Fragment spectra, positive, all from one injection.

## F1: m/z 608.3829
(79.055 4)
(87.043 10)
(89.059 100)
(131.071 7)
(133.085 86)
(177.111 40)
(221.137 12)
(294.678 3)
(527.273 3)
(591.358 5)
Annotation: C26H54O14, [M+NH4]+: HO-PEG13-OH or an isomer (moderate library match). OCCOCCOCCOCCOCCOCCOCCOCCOCCOCCOCCOCCOCCO. It comes off at 9.4 min.
Assigned peaks: 221.137: C10H21O5+; 177.111: C8H17O4+; 133.085: C6H13O3+; 89.059: C4H9O2+; 87.043: C4H7O2+

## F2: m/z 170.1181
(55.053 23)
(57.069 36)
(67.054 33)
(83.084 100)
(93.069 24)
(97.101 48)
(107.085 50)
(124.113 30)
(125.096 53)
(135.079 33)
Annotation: Ion formula C9H16NO2+; adduct and structure open. Confidence 1.00. It comes off at 8.5 min.
Assigned peaks: 135.079: C9H11O+; 125.096: C8H13O+; 107.085: C8H11+; 97.101: C7H13+; 93.069: C7H9+; 83.084: C6H11+; 67.054: C5H7+; 57.069: C4H9+; 55.053: C4H7+
Candidates for C9H17NO3 [M+H-H2O]+, with the chance of each: 9-amino-9-oxononanoic acid, NC(=O)CCCCCCCC(=O)O: 0.10; none of these: 0.90

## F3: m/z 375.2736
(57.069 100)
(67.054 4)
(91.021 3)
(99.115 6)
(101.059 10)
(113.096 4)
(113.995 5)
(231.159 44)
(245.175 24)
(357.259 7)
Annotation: Ion C20H39O6+, likely [M+H]+ of C20H38O6; structure open. Confidence 0.97. It comes off at 16.2 min.
Assigned peaks: 245.175: C13H25O4+; 231.159: C12H23O4+; 113.096: C7H13O+; 101.059: C5H9O2+; 99.115: C7H15+; 57.069: C4H9+
Candidates for C20H38O6 [M+H]+, with the chance of each: CCCCC(CC)C(=O)OCC(CO)(CO)COC(=O)C(CC)CCC (in silico): 0.19; none of these: 0.81

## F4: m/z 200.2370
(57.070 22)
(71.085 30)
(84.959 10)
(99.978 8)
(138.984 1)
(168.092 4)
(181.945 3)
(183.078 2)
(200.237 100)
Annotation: Ion formula C13H30N+; adduct and structure open. Likely class: Organonitrogen compounds. Confidence 1.00. It comes off at 14.0 min.
Assigned peaks: 200.237: C13H30N+ precursor; 71.085: C5H11+; 57.070: C4H9+

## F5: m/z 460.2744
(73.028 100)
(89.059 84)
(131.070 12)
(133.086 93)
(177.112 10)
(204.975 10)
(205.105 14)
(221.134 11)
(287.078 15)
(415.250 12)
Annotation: Ion C19H42NO11+, likely [M+NH4]+ of C19H38O11; structure open. Likely class: Carboxylic acids and derivatives. Confidence 0.93. It comes off at 8.7 min.
Assigned peaks: 415.250: C18H39O10+; 205.105: C9H17O5+; 177.112: C8H17O4+; 133.086: C6H13O3+; 131.070: C6H11O3+; 89.059: C4H9O2+; 73.028: C3H5O2+
Candidates for C19H38O11 [M+NH4]+, with the chance of each: O=COCCOCCOCCOCCOCCOCCOCCOCCOCCO (in silico): 0.21; none of these: 0.79

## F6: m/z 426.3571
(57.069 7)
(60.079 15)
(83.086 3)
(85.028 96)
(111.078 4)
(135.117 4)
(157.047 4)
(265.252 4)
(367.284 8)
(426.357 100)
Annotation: CAR 18:1, C25H47NO4, [M+H]+; acylcarnitine by its class-specific fragments. It comes off at 16.2 min.
Assigned peaks: 426.357: C25H48NO4+ precursor; 367.284: C22H39O4+; 265.252: C18H33O+; 85.028: C4H5O2+; 60.079: C3H10N+; 57.069: C4H9+

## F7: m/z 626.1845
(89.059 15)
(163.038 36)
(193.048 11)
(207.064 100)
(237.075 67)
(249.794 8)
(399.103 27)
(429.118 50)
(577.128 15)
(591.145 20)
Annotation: Ion C31H32NO13+, likely [M+NH4]+ of C31H28O13; structure open. Confidence 0.92. It comes off at 15.5 min.
Assigned peaks: 591.145: C31H27O12+; 429.118: C22H21O9+; 399.103: C21H19O8+; 237.075: C12H13O5+; 207.064: C11H11O4+; 193.048: C10H9O4+; 163.038: C9H7O3+; 89.059: C4H9O2+
Candidates for C31H28O13 [M+NH4]+, with the chance of each: COC(=O)c1ccc(C(=O)OCCOC(=O)c2ccc(C(=O)OCCOC(=O)c3ccc(C(=O)OCCO)cc3)cc2)cc1 (in silico): 0.15; none of these: 0.85

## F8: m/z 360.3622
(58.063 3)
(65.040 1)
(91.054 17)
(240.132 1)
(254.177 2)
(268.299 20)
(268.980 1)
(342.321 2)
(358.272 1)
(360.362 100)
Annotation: Cetalkonium, CCCCCCCCCCCCCCCC[N+](C)(C)Cc1ccccc1 or a close isomer (C25H46N, [M]+). Confidence 0.95. It comes off at 16.2 min.
Assigned peaks: 360.362: C25H46N+ precursor; 268.299: C18H38N+; 91.054: C7H7+
Candidates for C25H46N [M]+, with the chance of each: Cetalkonium, CCCCCCCCCCCCCCCC[N+](C)(C)Cc1ccccc1: 0.95; none of these: 0.05

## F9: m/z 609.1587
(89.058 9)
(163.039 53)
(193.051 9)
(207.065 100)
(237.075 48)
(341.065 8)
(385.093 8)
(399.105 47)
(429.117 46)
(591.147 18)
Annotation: Ion C31H29O13+, likely [M+H]+ of C31H28O13; structure open. Confidence 0.94. It comes off at 15.5 min.
Assigned peaks: 591.147: C31H27O12+; 429.117: C22H21O9+; 399.105: C21H19O8+; 341.065: C18H13O7+; 237.075: C12H13O5+; 207.065: C11H11O4+; 163.039: C9H7O3+; 89.058: C4H9O2+

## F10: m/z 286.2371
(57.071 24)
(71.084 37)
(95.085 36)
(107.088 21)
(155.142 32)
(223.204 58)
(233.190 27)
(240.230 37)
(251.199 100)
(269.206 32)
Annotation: Ion formula C16H32NO3+; adduct and structure open. Confidence 0.99. It comes off at 15.6 min.
Assigned peaks: 251.199: C16H27O2+; 240.230: C15H30NO+; 233.190: C16H25O+; 223.204: C15H27O+; 155.142: C10H19O+; 95.085: C7H11+

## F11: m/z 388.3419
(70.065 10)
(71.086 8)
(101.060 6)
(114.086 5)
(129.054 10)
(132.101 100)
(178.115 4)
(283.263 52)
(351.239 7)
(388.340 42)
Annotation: Ion C22H46NO4+, likely [M+H]+ of C22H45NO4; structure open. Confidence 0.93. It comes off at 16.1 min.
Assigned peaks: 388.340: C22H46NO4+ precursor; 283.263: C18H35O2+; 132.101: C6H14NO2+; 129.054: C6H9O3+; 101.060: C5H9O2+; 71.086: C5H11+; 70.065: C4H8N+
Candidates for C22H45NO4 [M+H]+, with the chance of each: 2-[bis(2-hydroxyethyl)amino]ethyl hexadecanoate, CCCCCCCCCCCCCCCC(=O)OCCN(CCO)CCO: 0.43; none of these: 0.57

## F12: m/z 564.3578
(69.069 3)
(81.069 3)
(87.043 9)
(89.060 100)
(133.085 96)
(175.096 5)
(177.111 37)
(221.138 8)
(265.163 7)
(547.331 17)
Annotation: Tentative: dodecaethylene glycol (C24H50O13, [M+NH4]+), OCCOCCOCCOCCOCCOCCOCCOCCOCCOCCOCCOCCO, or a close isomer. It comes off at 9.1 min.
Assigned peaks: 547.331: C24H51O13+; 265.163: C12H25O6+; 221.138: C10H21O5+; 177.111: C8H17O4+; 175.096: C8H15O4+; 133.085: C6H13O3+; 89.060: C4H9O2+; 87.043: C4H7O2+

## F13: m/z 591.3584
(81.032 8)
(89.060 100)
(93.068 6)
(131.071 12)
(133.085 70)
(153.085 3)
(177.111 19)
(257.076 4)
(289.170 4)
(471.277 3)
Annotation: C26H54O14, [M+H]+: HO-PEG13-OH or an isomer (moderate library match). OCCOCCOCCOCCOCCOCCOCCOCCOCCOCCOCCOCCOCCO. It comes off at 9.3 min.
Assigned peaks: 177.111: C8H17O4+; 133.085: C6H13O3+; 131.071: C6H11O3+; 89.060: C4H9O2+

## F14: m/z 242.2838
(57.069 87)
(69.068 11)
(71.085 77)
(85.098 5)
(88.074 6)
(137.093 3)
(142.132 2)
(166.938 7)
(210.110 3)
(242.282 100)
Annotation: Ion formula C16H36N+; adduct and structure open. Confidence 1.00. It comes off at 15.9 min.
Assigned peaks: 242.282: C16H36N+ precursor; 71.085: C5H11+; 57.069: C4H9+

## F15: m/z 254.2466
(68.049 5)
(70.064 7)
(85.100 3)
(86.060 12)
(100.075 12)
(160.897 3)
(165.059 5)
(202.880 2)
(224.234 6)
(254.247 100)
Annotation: Ion formula C16H32NO+; adduct and structure open. Confidence 0.96. It comes off at 13.8 min.
Assigned peaks: 254.247: C16H32NO+ precursor; 100.075: C5H10NO+; 86.060: C4H8NO+; 85.100: C6H13+; 70.064: C4H8N+; 68.049: C4H6N+

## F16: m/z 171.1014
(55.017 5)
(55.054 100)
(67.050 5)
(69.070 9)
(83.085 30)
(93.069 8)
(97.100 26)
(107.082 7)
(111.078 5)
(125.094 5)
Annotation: Ion formula C9H15O3+; adduct and structure open. Likely class: Lactones. Confidence 1.00. It comes off at 10.5 min.
Assigned peaks: 97.100: C7H13+; 93.069: C7H9+; 83.085: C6H11+; 69.070: C5H9+; 55.054: C4H7+; 55.017: C3H3O+

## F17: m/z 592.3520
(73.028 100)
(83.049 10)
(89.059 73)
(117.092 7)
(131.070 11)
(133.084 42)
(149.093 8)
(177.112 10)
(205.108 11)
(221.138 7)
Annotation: Ion C25H54NO14+, likely [M+NH4]+ of C25H50O14; structure open. Confidence 0.92. It comes off at 9.7 min.
Assigned peaks: 221.138: C10H21O5+; 205.108: C9H17O5+; 177.112: C8H17O4+; 133.084: C6H13O3+; 131.070: C6H11O3+; 89.059: C4H9O2+; 83.049: C5H7O+; 73.028: C3H5O2+
Candidates for C25H50O14 [M+NH4]+, with the chance of each: O=COCCOCCOCCOCCOCCOCCOCCOCCOCCOCCOCCOCCO (in silico): 0.19; COC(=O)COCCOCCOCCOCCOCCOCCOCCOCCOCCOCCOCCO: 0.05; O=C(O)CCOCCOCCOCCOCCOCCOCCOCCOCCOCCOCCOCCO: 0.04; none of these: 0.72

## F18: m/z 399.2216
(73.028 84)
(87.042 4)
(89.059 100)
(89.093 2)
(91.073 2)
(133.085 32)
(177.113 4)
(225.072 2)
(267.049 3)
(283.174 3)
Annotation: Ion C17H35O10+, likely [M+H]+ of C17H34O10; structure open. Confidence 0.92. It comes off at 8.3 min.
Assigned peaks: 177.113: C8H17O4+; 133.085: C6H13O3+; 89.059: C4H9O2+; 73.028: C3H5O2+
Candidates for C17H34O10 [M+H]+, with the chance of each: O=COCCOCCOCCOCCOCCOCCOCCOCCO (in silico): 0.17; O=C(O)CCOCCOCCOCCOCCOCCOCCOCCO: 0.15; none of these: 0.68

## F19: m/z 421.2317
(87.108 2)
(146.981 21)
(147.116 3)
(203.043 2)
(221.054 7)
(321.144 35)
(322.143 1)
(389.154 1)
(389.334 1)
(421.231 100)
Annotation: Ion C18H39NaO7P+, likely [M+Na]+ of C18H39O7P; structure open. Confidence 0.97. It comes off at 16.0 min.
Assigned peaks: 421.231: C18H39NaO7P+ precursor; 321.144: C12H27NaO6P+; 221.054: C6H15NaO5P+; 203.043: C6H13NaO4P+; 147.116: C11H15+; 146.981: C2H5NaO4P+
Candidates for C18H39O7P [M+Na]+, with the chance of each: Tri(butoxyethyl)phosphate, CCCCOCCOP(=O)(OCCOCCCC)OCCOCCCC: 0.17; none of these: 0.83

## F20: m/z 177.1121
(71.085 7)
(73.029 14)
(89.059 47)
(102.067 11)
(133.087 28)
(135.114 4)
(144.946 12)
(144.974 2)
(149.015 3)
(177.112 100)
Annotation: Ion formula C8H17O4+; adduct and structure open. Confidence 0.92. It comes off at 15.0 min.
Assigned peaks: 177.112: C8H17O4+ precursor; 89.059: C4H9O2+; 73.029: C3H5O2+; 71.085: C5H11+

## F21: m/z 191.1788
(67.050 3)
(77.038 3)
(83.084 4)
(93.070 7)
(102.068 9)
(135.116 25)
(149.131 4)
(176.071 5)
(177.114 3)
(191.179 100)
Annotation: Ion formula C14H23+; adduct and structure open. Confidence 0.97. It comes off at 14.7 min.
Assigned peaks: 191.179: C14H23+ precursor; 135.116: C10H15+; 93.070: C7H9+; 77.038: C6H5+

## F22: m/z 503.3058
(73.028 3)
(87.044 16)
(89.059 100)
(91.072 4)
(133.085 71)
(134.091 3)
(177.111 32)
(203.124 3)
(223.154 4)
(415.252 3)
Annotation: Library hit: undecaethylene glycol; C22H46O12; [M+H]+; OCCOCCOCCOCCOCCOCCOCCOCCOCCOCCOCCO. It comes off at 8.7 min.
Assigned peaks: 177.111: C8H17O4+ (piece *CCOCCOCCOCCO); 133.085: C6H13O3+ (piece *CCOCCOCCO); 89.059: C4H9O2+ (piece *CCOCCO); 87.044: C4H7O2+

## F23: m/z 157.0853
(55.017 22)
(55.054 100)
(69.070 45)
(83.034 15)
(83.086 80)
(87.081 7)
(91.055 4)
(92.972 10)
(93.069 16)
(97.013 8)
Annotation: Ion formula C8H13O3+; adduct and structure open. Confidence 1.00. It comes off at 9.1 min.
Assigned peaks: 93.069: C7H9+; 87.081: C5H11O+; 83.086: C6H11+; 69.070: C5H9+; 55.054: C4H7+; 55.017: C3H3O+

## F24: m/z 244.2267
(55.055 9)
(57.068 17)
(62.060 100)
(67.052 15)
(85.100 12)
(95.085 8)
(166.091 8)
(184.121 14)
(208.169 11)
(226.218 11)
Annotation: NAE 12:0, C14H29NO2, [M+H]+; N-acylethanolamine by its class-specific fragments. It comes off at 15.7 min.
Assigned peaks: 95.085: C7H11+; 85.100: C6H13+; 62.060: C2H8NO+

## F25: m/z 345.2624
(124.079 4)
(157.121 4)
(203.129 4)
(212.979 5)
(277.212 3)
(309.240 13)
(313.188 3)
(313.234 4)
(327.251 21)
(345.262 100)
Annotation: Ion formula C19H37O5+; adduct and structure open. Confidence 0.95. It comes off at 15.6 min.
Assigned peaks: 345.262: C19H37O5+ precursor; 327.251: C19H35O4+; 313.234: C18H33O4+; 309.240: C19H33O3+; 157.121: C9H17O2+

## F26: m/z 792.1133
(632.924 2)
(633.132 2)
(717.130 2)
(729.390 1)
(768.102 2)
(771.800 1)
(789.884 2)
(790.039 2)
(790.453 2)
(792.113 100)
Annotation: Not annotated. It comes off at 13.1 min.

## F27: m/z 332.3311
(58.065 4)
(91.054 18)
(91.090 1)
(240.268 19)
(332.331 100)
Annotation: Benzyl-dimethyl-tetradecylammonium, CCCCCCCCCCCCCC[N+](C)(C)Cc1ccccc1 or a close isomer (C23H42N, [M]+). Confidence 0.96. It comes off at 15.5 min.
Assigned peaks: 332.331: C23H42N+ precursor; 240.268: C16H34N+; 91.054: C7H7+; 58.065: C3H8N+
Candidates for C23H42N [M]+, with the chance of each: Benzyl-dimethyl-tetradecylammonium, CCCCCCCCCCCCCC[N+](C)(C)Cc1ccccc1: 0.96; none of these: 0.04

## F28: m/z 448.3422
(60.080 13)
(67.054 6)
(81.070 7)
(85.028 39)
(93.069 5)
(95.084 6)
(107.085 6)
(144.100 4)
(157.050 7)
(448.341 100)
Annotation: acylcarnitine; CAR 20:4; C27H45NO4; [M+H]+. It comes off at 15.8 min.
Assigned peaks: 448.341: C27H46NO4+ precursor; 157.050: C7H9O4+; 144.100: C7H14NO2+; 107.085: C8H11+; 95.084: C7H11+; 93.069: C7H9+; 85.028: C4H5O2+; 81.070: C6H9+; 67.054: C5H7+; 60.080: C3H10N+

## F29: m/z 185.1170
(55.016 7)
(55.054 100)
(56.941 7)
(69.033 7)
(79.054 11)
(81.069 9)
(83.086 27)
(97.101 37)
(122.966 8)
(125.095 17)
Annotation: Ion formula C10H17O3+; adduct and structure open. Confidence 1.00. It comes off at 10.6 min.
Assigned peaks: 125.095: C8H13O+; 97.101: C7H13+; 83.086: C6H11+; 81.069: C6H9+; 79.054: C6H7+; 69.033: C4H5O+; 55.054: C4H7+
Candidates for C10H18O4 [M+H-H2O]+, with the chance of each: COC(=O)CCCCCCCC(=O)O: 0.21; Sebacic acid, O=C(O)CCCCCCCCC(=O)O: 0.04; none of these: 0.75

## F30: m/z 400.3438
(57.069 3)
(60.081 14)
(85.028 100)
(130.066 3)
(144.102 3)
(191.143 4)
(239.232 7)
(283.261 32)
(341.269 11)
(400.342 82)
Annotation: Level 3: C23H45NO4 | [M+H]+ | CAR 16:0 or isomer. It comes off at 16.0 min.
Assigned peaks: 400.342: C23H46NO4+ precursor; 341.269: C20H37O4+; 144.102: C7H14NO2+; 85.028: C4H5O2+; 60.081: C3H10N+; 57.069: C4H9+

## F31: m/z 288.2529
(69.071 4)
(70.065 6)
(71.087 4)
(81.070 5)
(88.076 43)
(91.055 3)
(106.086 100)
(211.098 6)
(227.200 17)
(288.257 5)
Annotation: [M+H]+, C16H33NO3, CCCCCCCCCCCC(=O)N(CCO)CCO, Lauryl diethanolamide [level 2] The spectrum does not place double bonds or branches. It comes off at 15.6 min.
Assigned peaks: 227.200: C14H27O2+; 106.086: C4H12NO2+; 88.076: C4H10NO+; 81.070: C6H9+; 70.065: C4H8N+

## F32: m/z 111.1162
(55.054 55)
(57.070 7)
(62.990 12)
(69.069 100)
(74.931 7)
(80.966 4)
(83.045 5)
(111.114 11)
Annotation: Ion formula C8H15+; adduct and structure open. Confidence 1.00. It comes off at 8.5 min.
Assigned peaks: 69.069: C5H9+; 57.070: C4H9+; 55.054: C4H7+

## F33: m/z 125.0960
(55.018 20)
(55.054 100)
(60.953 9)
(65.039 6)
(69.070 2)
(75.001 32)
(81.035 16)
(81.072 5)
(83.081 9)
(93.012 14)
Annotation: Ion C8H13O+, likely [M+H]+ of C8H12O; structure open. Confidence 0.95. It comes off at 10.5 min.
Assigned peaks: 65.039: C5H5+; 55.054: C4H7+; 55.018: C3H3O+
Candidates for C8H12O [M+H]+, with the chance of each: 2,4-Octadienal, CCCC=CC=CC=O: 0.15; none of these: 0.85

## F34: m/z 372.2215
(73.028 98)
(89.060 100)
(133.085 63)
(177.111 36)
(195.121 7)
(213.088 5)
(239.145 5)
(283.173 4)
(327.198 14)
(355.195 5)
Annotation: Ion C15H34NO9+, likely [M+NH4]+ of C15H30O9; structure open. Confidence 0.98. It comes off at 7.8 min.
Assigned peaks: 355.195: C15H31O9+; 327.198: C14H31O8+; 283.173: C12H27O7+; 195.121: C8H19O5+; 177.111: C8H17O4+; 133.085: C6H13O3+; 89.060: C4H9O2+; 73.028: C3H5O2+
Candidates for C15H30O9 [M+NH4]+, with the chance of each: O=COCCOCCOCCOCCOCCOCCOCCO (in silico): 0.22; O=C(O)CCOCCOCCOCCOCCOCCOCCO: 0.05; none of these: 0.73

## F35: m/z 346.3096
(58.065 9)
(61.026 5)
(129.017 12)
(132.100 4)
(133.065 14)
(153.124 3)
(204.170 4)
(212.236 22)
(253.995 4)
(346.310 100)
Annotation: Ion formula C23H40NO+; adduct and structure open. Confidence 0.97. It comes off at 14.1 min.
Assigned peaks: 346.310: C23H40NO+ precursor; 212.236: C14H30N+; 133.065: C9H9O+; 58.065: C3H8N+

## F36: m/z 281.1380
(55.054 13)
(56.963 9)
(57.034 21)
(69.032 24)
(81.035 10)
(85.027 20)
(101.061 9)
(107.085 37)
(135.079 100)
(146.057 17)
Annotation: Ion formula C15H21O5+; adduct and structure open. Confidence 1.00. It comes off at 14.4 min.
Assigned peaks: 135.079: C9H11O+; 107.085: C8H11+; 57.034: C3H5O+; 55.054: C4H7+
Candidates for C15H22O6 [M+H-H2O]+, with the chance of each: Cc1ccc(C2OC(CO)C(O)C(C(O)CO)O2)cc1C: 0.18; Cc1ccc(C2OCC(O)C(C(O)C(O)CO)O2)cc1C: 0.08; none of these: 0.74

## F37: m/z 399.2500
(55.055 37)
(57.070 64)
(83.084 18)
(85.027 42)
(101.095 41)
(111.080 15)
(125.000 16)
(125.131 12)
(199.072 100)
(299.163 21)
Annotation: Ion formula C18H40O7P+; adduct and structure open. Confidence 0.99. It comes off at 16.1 min.
Assigned peaks: 199.072: C6H16O5P+; 125.131: C9H17+; 125.000: C2H6O4P+; 111.080: C7H11O+; 101.095: C6H13O+; 85.027: C4H5O2+; 57.070: C4H9+; 55.055: C4H7+

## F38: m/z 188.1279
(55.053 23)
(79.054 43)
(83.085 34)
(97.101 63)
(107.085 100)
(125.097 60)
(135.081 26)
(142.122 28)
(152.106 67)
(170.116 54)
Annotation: Ion C9H18NO3+, likely [M+H]+ of C9H17NO3; structure open. Likely class: Fatty Acyls. Confidence 0.94. It comes off at 8.5 min.
Assigned peaks: 170.116: C9H16NO2+; 152.106: C9H14NO+; 142.122: C8H16NO+; 135.081: C9H11O+; 125.097: C8H13O+; 107.085: C8H11+; 97.101: C7H13+; 83.085: C6H11+; 79.054: C6H7+
Candidates for C9H17NO3 [M+H]+, with the chance of each: 9-amino-9-oxononanoic acid, NC(=O)CCCCCCCC(=O)O: 0.52; 8-amino-7-oxononanoic acid, CC(N)C(=O)CCCCCC(=O)O: 0.07; 8-amino-2-methyl-8-oxooctanoic acid, CC(CCCCCC(N)=O)C(=O)O: 0.05; none of these: 0.36

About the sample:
Organism or sample type: Mus musculus
Acquired on: 6545 Q-TOF LC/MS
Extract: chloroform-methanol-water (1:3:1)
Material: bronchoalveolar lavage fluid
Health: ARDS model
Latitude and longitude as deposited: 40.00 N, 83.02 W
Treatment: sham (no EV treatment)
Data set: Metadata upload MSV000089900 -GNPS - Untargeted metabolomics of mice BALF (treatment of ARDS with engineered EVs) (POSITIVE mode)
